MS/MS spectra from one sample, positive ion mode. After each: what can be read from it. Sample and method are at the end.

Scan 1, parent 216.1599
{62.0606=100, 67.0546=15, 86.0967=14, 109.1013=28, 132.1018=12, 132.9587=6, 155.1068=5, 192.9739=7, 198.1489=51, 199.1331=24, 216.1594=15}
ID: C11H22NO3+; most likely C11H21NO3 as [M+H]+. No structure assigned. Class: Organonitrogen compounds. (p = 0.97). tR 484 s.
Annotated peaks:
  m/z 62.0606 C2H8NO+ loss of C9H14O2
  m/z 67.0546 C5H7+ loss of C6H15NO3
  m/z 86.0967 C5H12N+ loss of C6H10O3
  m/z 109.1013 C8H13+ loss of C3H9NO3
  m/z 132.1018 C6H14NO2+ loss of C5H8O
  m/z 155.1068 C9H15O2+ loss of C2H7NO
  m/z 198.1489 C11H20NO2+ loss of H2O
  m/z 199.1331 C11H19O3+ loss of NH3
  m/z 216.1594 C11H22NO3+ (precursor)
Ranked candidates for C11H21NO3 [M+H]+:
  0.11 O=CCCCCCCCC(=O)NCCO (in silico)
  0.07 CC(=O)CCCCCCC(=O)NCCO (in silico)
  0.82 not listed

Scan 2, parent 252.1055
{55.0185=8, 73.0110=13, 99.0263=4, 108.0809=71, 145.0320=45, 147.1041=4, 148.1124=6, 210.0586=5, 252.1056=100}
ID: The ion is C13H18NO2S+. (p = 0.97). tR 475 s.
Annotated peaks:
  m/z 55.0185 C3H3O+ loss of C10H15NOS
  m/z 73.0110 C3H5S+ loss of C10H13NO2
  m/z 99.0263 C5H7S+ loss of C8H11NO2
  m/z 108.0809 C7H10N+ loss of C6H8O2S
  m/z 145.0320 C6H9O2S+ loss of C7H9N
  m/z 148.1124 C10H14N+ loss of C3H4O2S
  m/z 210.0586 C10H12NO2S+ loss of C3H6
  m/z 252.1056 C13H18NO2S+ (precursor)

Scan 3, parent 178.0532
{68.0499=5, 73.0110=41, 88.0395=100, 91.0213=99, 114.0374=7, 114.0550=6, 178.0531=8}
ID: C6H12NO3S+; most likely C6H11NO3S as [M+H]+. No structure assigned. Class: Carboxylic acids and derivatives. (p = 0.97). tR 68 s.
Annotated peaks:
  m/z 68.0499 C4H6N+ loss of C2H6O3S
  m/z 73.0110 C3H5S+ loss of C3H7NO3
  m/z 88.0395 C3H6NO2+ loss of C3H6OS
  m/z 91.0213 C3H7OS+ loss of C3H5NO2
  m/z 114.0374 C5H8NS+ loss of CH2O2 + H2O
  m/z 114.0550 C5H8NO2+ loss of CH4OS
  m/z 178.0531 C6H12NO3S+ (precursor)
Ranked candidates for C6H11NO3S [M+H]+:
  0.47 S-(1-Propenyl)-cysteine sulfoxide, CC=C[S+]([O-])CC(N)C(=O)O
  0.11 5-methyl-1-oxo-1,4-thiazinane-2-carboxylic acid, CC1C[S+]([O-])C(C(=O)O)CN1
  0.06 5-methyl-1-oxido-1,4-thiazinan-1-ium-3-carboxylic acid, CC1C[S+]([O-])CC(C(=O)O)N1
  0.36 not listed

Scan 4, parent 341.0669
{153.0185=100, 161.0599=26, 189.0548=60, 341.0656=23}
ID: The ion is C18H13O7+. (p = 1.00). tR 478 s.
Annotated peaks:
  m/z 153.0185 C7H5O4+ loss of C11H8O3
  m/z 161.0599 C10H9O2+ loss of C8H4O5
  m/z 189.0548 C11H9O3+ loss of C7H4O4
  m/z 341.0656 C18H13O7+ (precursor)

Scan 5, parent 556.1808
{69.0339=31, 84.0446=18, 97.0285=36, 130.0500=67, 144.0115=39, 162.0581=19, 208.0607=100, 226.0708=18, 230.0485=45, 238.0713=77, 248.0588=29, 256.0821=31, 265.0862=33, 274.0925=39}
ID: C20H34N3O13S+; most likely C20H33N3O13S as [M+H]+. No structure assigned. Class: Carboxylic acids and derivatives. (p = 0.90). tR 117 s.
Annotated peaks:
  m/z 69.0339 C4H5O+
  m/z 84.0446 C4H6NO+
  m/z 97.0285 C5H5O2+
  m/z 130.0500 C5H8NO3+
  m/z 144.0115 C5H6NO2S+
  m/z 162.0581 C6H12NO2S+
  m/z 208.0607 C10H10NO4+
  m/z 226.0708 C10H12NO5+
  m/z 230.0485 C9H12NO4S+
  m/z 238.0713 C11H12NO5+
  m/z 248.0588 C9H14NO5S+
  m/z 256.0821 C11H14NO6+
  m/z 274.0925 C11H16NO7+

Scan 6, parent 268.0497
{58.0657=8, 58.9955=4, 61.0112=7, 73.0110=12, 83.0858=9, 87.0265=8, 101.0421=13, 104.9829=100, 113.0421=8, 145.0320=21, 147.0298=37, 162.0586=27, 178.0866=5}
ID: C9H18NO2S3+; most likely C9H17NO2S3 as [M+H]+. No structure assigned. (p = 0.93). tR 421 s.
Annotated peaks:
  m/z 58.0657 C3H8N+
  m/z 58.9955 C2H3S+
  m/z 61.0112 C2H5S+
  m/z 73.0110 C3H5S+ loss of C6H13NO2S2
  m/z 83.0858 C6H11+ loss of C3H7NO2S3
  m/z 87.0265 C4H7S+ loss of C5H11NO2S2
  m/z 101.0421 C5H9S+ loss of C4H9NO2S2
  m/z 104.9829 C3H5S2+ loss of C6H13NO2S
  m/z 113.0421 C6H9S+ loss of C3H9NO2S2
  m/z 145.0320 C6H9O2S+ loss of C3H9NS2
  m/z 147.0298 C6H11S2+ loss of C3H7NO2S
  m/z 162.0586 C6H12NO2S+ loss of C3H6S2
Ranked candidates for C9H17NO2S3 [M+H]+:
  0.17 C=CCSSC(CC)SCC(N)C(=O)O (in silico)
  0.83 not listed

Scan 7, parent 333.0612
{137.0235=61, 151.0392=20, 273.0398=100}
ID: The ion is C16H13O8+. (p = 1.00). tR 437 s.
Annotated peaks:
  m/z 137.0235 C7H5O3+ loss of C9H8O5
  m/z 151.0392 C8H7O3+ loss of C8H6O5
  m/z 273.0398 C14H9O6+ loss of C2H4O2

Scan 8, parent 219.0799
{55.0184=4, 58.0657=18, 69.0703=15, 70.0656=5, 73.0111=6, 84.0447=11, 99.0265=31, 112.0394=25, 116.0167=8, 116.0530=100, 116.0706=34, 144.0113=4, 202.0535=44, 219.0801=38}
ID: The ion is C8H15N2O3S+. Class: Carboxylic acids and derivatives. (p = 1.00). tR 405 s.
Annotated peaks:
  m/z 55.0184 C3H3O+ loss of C5H12N2O2S
  m/z 58.0657 C3H8N+ loss of C5H7NO3S
  m/z 69.0703 C5H9+ loss of C3H6N2O3S
  m/z 70.0656 C4H8N+ loss of C4H7NO3S
  m/z 73.0111 C3H5S+ loss of C5H10N2O3
  m/z 84.0447 C4H6NO+ loss of C4H9NO2S
  m/z 99.0265 C5H7S+ loss of C3H8N2O3
  m/z 112.0394 C5H6NO2+ loss of C3H9NOS
  m/z 116.0167 C4H6NOS+ loss of C4H9NO2
  m/z 116.0530 C5H10NS+ loss of C3H5NO3
  m/z 116.0706 C5H10NO2+ loss of C3H5NOS
  m/z 144.0113 C5H6NO2S+ loss of C3H9NO
  m/z 202.0535 C8H12NO3S+ loss of NH3
  m/z 219.0801 C8H15N2O3S+ (precursor)

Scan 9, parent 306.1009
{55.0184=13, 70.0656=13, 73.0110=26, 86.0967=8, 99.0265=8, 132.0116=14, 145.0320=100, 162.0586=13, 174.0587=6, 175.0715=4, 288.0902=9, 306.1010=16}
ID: The ion is C12H20NO6S+. (p = 0.98). tR 98 s.
Annotated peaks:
  m/z 55.0184 C3H3O+
  m/z 70.0656 C4H8N+
  m/z 73.0110 C3H5S+
  m/z 86.0967 C5H12N+
  m/z 99.0265 C5H7S+
  m/z 132.0116 C4H6NO2S+ loss of C8H14O4
  m/z 145.0320 C6H9O2S+ loss of C6H11NO4
  m/z 162.0586 C6H12NO2S+ loss of C6H8O4
  m/z 174.0587 C7H12NO2S+ loss of C5H8O4
  m/z 288.0902 C12H18NO5S+ loss of H2O
  m/z 306.1010 C12H20NO6S+ (precursor)

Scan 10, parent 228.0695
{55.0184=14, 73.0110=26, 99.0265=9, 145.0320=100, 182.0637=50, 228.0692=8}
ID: The ion is C10H14NO3S+. Class: Carboxylic acids and derivatives. (p = 0.96). tR 453 s.
Annotated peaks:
  m/z 55.0184 C3H3O+ loss of C7H11NO2S
  m/z 73.0110 C3H5S+ loss of C7H9NO3
  m/z 99.0265 C5H7S+ loss of C5H7NO3
  m/z 145.0320 C6H9O2S+ loss of C4H5NO
  m/z 182.0637 C9H12NOS+ loss of CH2O2
  m/z 228.0692 C10H14NO3S+ (precursor)
Ranked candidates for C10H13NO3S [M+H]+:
  0.13 C=CCSCC(NC(=O)C#CC)C(=O)O (in silico)
  0.87 not listed

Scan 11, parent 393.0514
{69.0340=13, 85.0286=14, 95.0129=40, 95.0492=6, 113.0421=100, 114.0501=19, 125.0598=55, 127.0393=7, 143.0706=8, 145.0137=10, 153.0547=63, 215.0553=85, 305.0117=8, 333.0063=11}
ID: Formula only (level 4): C18H11F3N2O3S, [M+H]+. tR 516 s.
Annotated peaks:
  m/z 69.0340 C4H5O+
  m/z 85.0286 C4H5O2+
  m/z 95.0129 C5H3O2+
  m/z 95.0492 C6H7O+
  m/z 113.0421 C6H9S+
  m/z 125.0598 C7H9O2+
  m/z 333.0063 C16H6F3NO2S+•

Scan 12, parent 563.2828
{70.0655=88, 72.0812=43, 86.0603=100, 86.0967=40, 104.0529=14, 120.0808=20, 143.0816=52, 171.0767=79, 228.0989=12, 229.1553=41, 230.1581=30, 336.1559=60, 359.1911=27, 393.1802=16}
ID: C26H39N6O8+; most likely C26H38N6O8 as [M+H]+. No structure assigned. (p = 0.92). tR 313 s.
Annotated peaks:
  m/z 70.0655 C4H8N+
  m/z 72.0812 C4H10N+
  m/z 86.0603 C4H8NO+
  m/z 86.0967 C5H12N+
  m/z 120.0808 C8H10N+
  m/z 143.0816 C6H11N2O2+
  m/z 171.0767 C7H11N2O3+
  m/z 228.0989 C9H14N3O4+
  m/z 229.1553 C11H21N2O3+
  m/z 336.1559 C16H22N3O5+
  m/z 393.1802 C23H25N2O4+ loss of C3H14N4O4

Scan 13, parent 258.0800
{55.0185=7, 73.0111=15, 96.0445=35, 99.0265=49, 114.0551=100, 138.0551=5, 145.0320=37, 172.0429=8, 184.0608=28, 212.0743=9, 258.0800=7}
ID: Ion formula probably C11H16NO4S+. (p = 0.72). tR 443 s.
Annotated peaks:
  m/z 55.0185 C3H3O+
  m/z 73.0111 C3H5S+ loss of C8H11NO4
  m/z 96.0445 C5H6NO+ loss of C6H10O3S
  m/z 99.0265 C5H7S+ loss of C6H9NO4
  m/z 114.0551 C5H8NO2+ loss of C6H8O2S
  m/z 138.0551 C7H8NO2+ loss of C4H8O2S
  m/z 145.0320 C6H9O2S+ loss of C5H7NO2
  m/z 172.0429 C7H10NO2S+ loss of C4H6O2
  m/z 184.0608 C8H10NO4+ loss of C3H6S
  m/z 212.0743 C10H14NO2S+ loss of CH2O2
  m/z 258.0800 C11H16NO4S+ (precursor)

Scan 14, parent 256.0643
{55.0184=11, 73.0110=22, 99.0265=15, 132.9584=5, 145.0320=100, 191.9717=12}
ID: Ion formula probably C11H14NO4S+. (p = 0.53). tR 520 s.
Annotated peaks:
  m/z 55.0184 C3H3O+
  m/z 73.0110 C3H5S+ loss of C8H9NO4
  m/z 99.0265 C5H7S+ loss of C6H7NO4
  m/z 132.9584 C3HO4S+ loss of C8H13N
  m/z 145.0320 C6H9O2S+ loss of C5H5NO2

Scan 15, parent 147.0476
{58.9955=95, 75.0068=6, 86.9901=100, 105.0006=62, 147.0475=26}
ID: C6H11O2S+; most likely C6H10O2S as [M+H]+. No structure assigned. (p = 0.90). tR 99 s.
Annotated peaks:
  m/z 58.9955 C2H3S+ loss of C4H8O2
  m/z 86.9901 C3H3OS+ loss of C3H8O
  m/z 105.0006 C3H5O2S+ loss of C3H6
  m/z 147.0475 C6H11O2S+ (precursor)
Ranked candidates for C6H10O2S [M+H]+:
  0.18 3-propan-2-ylsulfanylprop-2-enoic acid, CC(C)SC=CC(=O)O
  0.06 3-propylsulfanylprop-2-enoic acid, CCCSC=CC(=O)O
  0.76 not listed

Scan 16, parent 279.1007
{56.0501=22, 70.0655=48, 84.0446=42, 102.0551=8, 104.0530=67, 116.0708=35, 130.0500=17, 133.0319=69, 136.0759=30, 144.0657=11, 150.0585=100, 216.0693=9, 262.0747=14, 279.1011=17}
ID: C10H18N2O5S, [M+H]+: gamma-Glutamylmethionine or an isomer (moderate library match). CSCCC(NC(=O)CCC(N)C(=O)O)C(=O)O. tR 95 s.
Annotated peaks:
  m/z 56.0501 C3H6N+
  m/z 84.0446 C4H6NO+ loss of C6H13NO4S
  m/z 102.0551 C4H8NO2+ loss of C6H11NO3S
  m/z 104.0530 C4H10NS+ loss of C6H9NO5
  m/z 130.0500 C5H8NO3+ loss of C5H11NO2S
  m/z 133.0319 C5H9O2S+ loss of C5H10N2O3
  m/z 150.0585 C5H12NO2S+ loss of C5H7NO3
  m/z 216.0693 C9H14NO3S+ loss of CH5NO2
  m/z 262.0747 C10H16NO5S+ loss of NH3
  m/z 279.1011 C10H19N2O5S+ (precursor)

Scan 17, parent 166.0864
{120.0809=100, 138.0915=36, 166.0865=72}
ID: The ion is C9H12NO2+. Class: Carboxylic acids and derivatives. (p = 1.00). tR 476 s.
Annotated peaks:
  m/z 120.0809 C8H10N+ loss of CH2O2
  m/z 138.0915 C8H12NO+ loss of CO
  m/z 166.0865 C9H12NO2+ (precursor)
Ranked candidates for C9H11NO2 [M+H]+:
  0.30 Phenylalanine, NC(Cc1ccccc1)C(=O)O
  0.70 not listed

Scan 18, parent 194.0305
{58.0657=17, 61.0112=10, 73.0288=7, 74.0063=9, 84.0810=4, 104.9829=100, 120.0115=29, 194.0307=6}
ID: C6H12NO2S2+; most likely C6H11NO2S2 as [M+H]+. No structure assigned. Class: Carboxylic acids and derivatives. (p = 0.97). tR 146 s.
Annotated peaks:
  m/z 58.0657 C3H8N+ loss of C3H4O2S2
  m/z 61.0112 C2H5S+ loss of C4H7NO2S
  m/z 73.0288 C3H5O2+ loss of C3H7NS2
  m/z 74.0063 C2H4NS+ loss of C4H8O2S
  m/z 84.0810 C5H10N+ loss of CH2O2S2
  m/z 104.9829 C3H5S2+ loss of C3H7NO2
  m/z 120.0115 C3H6NO2S+ loss of C3H6S
  m/z 194.0307 C6H12NO2S2+ (precursor)
Ranked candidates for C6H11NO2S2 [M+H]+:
  0.20 2-amino-3-[(1E)-prop-1-en-1-yldisulfanyl]propanoic acid, CC=CSSCC(N)C(=O)O
  0.11 CC1(C)NC(C(=O)O)CSS1 (in silico)
  0.03 CC1CSSCC(C(=O)O)N1 (in silico)
  0.66 not listed

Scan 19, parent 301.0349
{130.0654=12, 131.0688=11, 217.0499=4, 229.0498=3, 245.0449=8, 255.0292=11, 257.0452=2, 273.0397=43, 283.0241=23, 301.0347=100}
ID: The ion is C15H9O7+. (p = 0.99). tR 441 s.
Annotated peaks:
  m/z 217.0499 C12H9O4+ loss of C3O3
  m/z 229.0498 C13H9O4+ loss of C2O3
  m/z 245.0449 C13H9O5+ loss of C2O2
  m/z 257.0452 C14H9O5+ loss of CO2
  m/z 273.0397 C14H9O6+ loss of CO
  m/z 301.0347 C15H9O7+ (precursor)
Ranked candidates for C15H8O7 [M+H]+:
  0.07 O=C1C=CC(c2oc3cc(O)cc(O)c3c(=O)c2O)=CC1=O
  0.07 Demethylwedelolactone, O=c1oc2cc(O)cc(O)c2c2oc3cc(O)c(O)cc3c12
  0.05 Isodemethylwedelolactone, O=c1oc2c(O)cc(O)cc2c2oc3cc(O)c(O)cc3c12
  0.81 not listed

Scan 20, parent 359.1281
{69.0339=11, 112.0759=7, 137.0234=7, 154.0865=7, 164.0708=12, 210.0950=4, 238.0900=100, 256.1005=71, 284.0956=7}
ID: C15H23N2O6S+; most likely C15H22N2O6S as [M+H]+. No structure assigned. Class: Carboxylic acids and derivatives. (p = 0.94). tR 386 s.
Annotated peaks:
  m/z 69.0339 C4H5O+
  m/z 112.0759 C6H10NO+
  m/z 137.0234 C7H5O3+
  m/z 154.0865 C8H12NO2+
  m/z 164.0708 C9H10NO2+ loss of C6H13NO4S
  m/z 210.0950 C11H16NOS+ loss of C4H7NO5
  m/z 238.0900 C12H16NO2S+ loss of C3H7NO4
  m/z 256.1005 C12H18NO3S+ loss of C3H5NO3
  m/z 284.0956 C13H18NO4S+ loss of C2H5NO2

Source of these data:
Source given for the study: 818|Bacteroides thetaiotaomicron
Mass spectrometer: Q Exactive
Sample metadata: medium: PSB; treatment: Onions extract; time: 0 h; method: C18 reverse phase, positive mode, Q Exactive; extract: C18 SPE, methanol-water (1:1)
Dataset: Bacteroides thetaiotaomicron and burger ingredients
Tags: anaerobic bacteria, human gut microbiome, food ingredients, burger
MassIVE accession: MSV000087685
